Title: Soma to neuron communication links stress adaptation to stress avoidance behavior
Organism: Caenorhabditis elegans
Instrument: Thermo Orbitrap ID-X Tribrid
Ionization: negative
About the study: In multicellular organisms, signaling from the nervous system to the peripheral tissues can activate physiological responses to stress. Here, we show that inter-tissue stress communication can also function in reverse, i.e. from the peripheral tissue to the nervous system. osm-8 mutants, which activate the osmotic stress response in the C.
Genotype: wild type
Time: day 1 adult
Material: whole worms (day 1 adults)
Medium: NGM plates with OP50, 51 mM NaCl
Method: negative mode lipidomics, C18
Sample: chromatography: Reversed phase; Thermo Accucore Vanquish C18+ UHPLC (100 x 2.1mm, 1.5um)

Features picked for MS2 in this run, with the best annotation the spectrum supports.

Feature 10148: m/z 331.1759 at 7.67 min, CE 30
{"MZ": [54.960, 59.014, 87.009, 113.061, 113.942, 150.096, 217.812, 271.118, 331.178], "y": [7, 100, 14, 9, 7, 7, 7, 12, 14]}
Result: Composition C16H27O7-; not identified further.
Peak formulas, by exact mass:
m/z 59.014 C2H3O2-
m/z 87.009 C3H3O3-
m/z 113.061 C6H9O2-
m/z 271.118 C13H19O6-
m/z 331.178 precursor

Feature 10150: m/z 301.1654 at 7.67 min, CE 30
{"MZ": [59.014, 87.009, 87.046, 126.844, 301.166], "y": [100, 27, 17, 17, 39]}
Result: Composition C15H25O6-; not identified further.
Peak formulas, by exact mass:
m/z 59.014 C2H3O2-
m/z 87.009 C3H3O3-
m/z 87.046 C4H7O2-
m/z 301.166 precursor

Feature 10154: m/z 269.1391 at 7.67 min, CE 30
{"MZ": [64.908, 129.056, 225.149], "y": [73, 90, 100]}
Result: Composition C14H21O5-; not identified further.
Peak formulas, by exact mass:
m/z 129.056 C6H9O3-
m/z 225.149 C13H21O3-
